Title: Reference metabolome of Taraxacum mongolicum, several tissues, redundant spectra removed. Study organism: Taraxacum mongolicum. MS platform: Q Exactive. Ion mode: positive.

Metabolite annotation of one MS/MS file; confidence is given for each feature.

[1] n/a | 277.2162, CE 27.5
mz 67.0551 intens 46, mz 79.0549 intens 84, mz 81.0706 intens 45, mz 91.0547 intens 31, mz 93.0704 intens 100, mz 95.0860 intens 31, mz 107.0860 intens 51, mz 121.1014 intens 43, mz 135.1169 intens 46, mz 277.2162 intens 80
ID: Ion formula C18H29O2+; adduct and structure open. Class: Fatty Acyls. Confidence 1.00.
Assigned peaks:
  67.0551 = C5H7+
  79.0549 = C6H7+
  81.0706 = C6H9+
  91.0547 = C7H7+
  93.0704 = C7H9+
  95.0860 = C7H11+
  107.0860 = C8H11+
  121.1014 = C9H13+
  135.1169 = C10H15+
  277.2162 = precursor

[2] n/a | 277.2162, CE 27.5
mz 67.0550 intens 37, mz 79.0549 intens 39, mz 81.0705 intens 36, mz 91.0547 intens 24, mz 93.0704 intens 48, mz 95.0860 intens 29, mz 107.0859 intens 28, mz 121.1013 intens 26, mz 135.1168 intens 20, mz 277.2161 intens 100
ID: Ion formula C18H29O2+; adduct and structure open. Confidence 1.00.
Assigned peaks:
  67.0550 = C5H7+
  79.0549 = C6H7+
  81.0705 = C6H9+
  91.0547 = C7H7+
  93.0704 = C7H9+
  95.0860 = C7H11+
  107.0859 = C8H11+
  121.1013 = C9H13+
  135.1168 = C10H15+
  277.2161 = precursor

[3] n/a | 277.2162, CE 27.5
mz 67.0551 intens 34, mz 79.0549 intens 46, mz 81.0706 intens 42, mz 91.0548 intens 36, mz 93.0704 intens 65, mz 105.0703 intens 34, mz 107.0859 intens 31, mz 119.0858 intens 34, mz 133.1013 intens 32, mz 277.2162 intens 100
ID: Ion formula C18H29O2+; adduct and structure open. Confidence 1.00.
Assigned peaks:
  67.0551 = C5H7+
  79.0549 = C6H7+
  81.0706 = C6H9+
  91.0548 = C7H7+
  93.0704 = C7H9+
  105.0703 = C8H9+
  107.0859 = C8H11+
  119.0858 = C9H11+
  133.1013 = C10H13+
  277.2162 = precursor

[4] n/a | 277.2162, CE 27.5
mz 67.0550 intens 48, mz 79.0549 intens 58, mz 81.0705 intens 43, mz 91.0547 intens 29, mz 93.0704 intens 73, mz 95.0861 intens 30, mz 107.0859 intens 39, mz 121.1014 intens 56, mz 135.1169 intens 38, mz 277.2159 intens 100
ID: Ion formula C18H29O2+; adduct and structure open. Confidence 1.00.
Assigned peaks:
  67.0550 = C5H7+
  79.0549 = C6H7+
  81.0705 = C6H9+
  91.0547 = C7H7+
  93.0704 = C7H9+
  95.0861 = C7H11+
  107.0859 = C8H11+
  121.1014 = C9H13+
  135.1169 = C10H15+
  277.2159 = precursor

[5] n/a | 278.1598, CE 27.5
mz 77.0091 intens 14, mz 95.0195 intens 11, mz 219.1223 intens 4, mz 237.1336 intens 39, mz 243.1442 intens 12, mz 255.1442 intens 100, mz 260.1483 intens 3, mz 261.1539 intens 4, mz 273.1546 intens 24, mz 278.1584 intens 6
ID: Unknown.

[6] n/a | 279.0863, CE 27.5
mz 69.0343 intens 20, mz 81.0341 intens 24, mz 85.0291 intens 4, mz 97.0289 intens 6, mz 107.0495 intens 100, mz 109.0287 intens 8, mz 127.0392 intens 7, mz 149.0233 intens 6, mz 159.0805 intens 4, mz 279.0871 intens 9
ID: Ion formula C14H15O6+; adduct and structure open. Confidence 0.98.
Assigned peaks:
  69.0343 = C4H5O+
  81.0341 = C5H5O+
  97.0289 = C5H5O2+
  107.0495 = C7H7O+
  109.0287 = C6H5O2+
  127.0392 = C6H7O3+
  149.0233 = C8H5O3+
  279.0871 = precursor

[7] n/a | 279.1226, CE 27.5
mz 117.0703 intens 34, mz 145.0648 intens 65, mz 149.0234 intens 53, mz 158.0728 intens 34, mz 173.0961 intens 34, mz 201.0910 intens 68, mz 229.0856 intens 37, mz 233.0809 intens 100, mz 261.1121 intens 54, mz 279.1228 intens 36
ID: Ion C15H19O5+, likely [M+H]+ of C15H18O5; structure open. Confidence 0.94.
Assigned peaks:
  117.0703 = C9H9+
  145.0648 = C10H9O+
  149.0234 = C8H5O3+
  158.0728 = C11H10O+•
  173.0961 = C12H13O+
  201.0910 = C13H13O2+ (loss of C2H6O3)
  229.0856 = C14H13O3+ (loss of CH6O2)
  233.0809 = C13H13O4+ (loss of C2H6O)
  261.1121 = C15H17O4+ (loss of H2O)
  279.1228 = precursor

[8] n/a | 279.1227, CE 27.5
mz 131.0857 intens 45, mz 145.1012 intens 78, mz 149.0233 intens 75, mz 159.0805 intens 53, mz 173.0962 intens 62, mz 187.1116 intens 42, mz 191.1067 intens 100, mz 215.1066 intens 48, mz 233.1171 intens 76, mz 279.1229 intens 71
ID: C15H19O5+ fits the precursor and fragments; [M+H]+ of C15H18O5. Structure not assigned.
Assigned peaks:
  131.0857 = C10H11+
  145.1012 = C11H13+
  149.0233 = C8H5O3+
  159.0805 = C11H11O+
  173.0962 = C12H13O+
  187.1116 = C13H15O+ (loss of C2H4O4)
  191.1067 = C12H15O2+ (loss of C3H4O3)
  215.1066 = C14H15O2+ (loss of CH2O2 + H2O)
  233.1171 = C14H17O3+ (loss of CH2O2)
  279.1229 = precursor
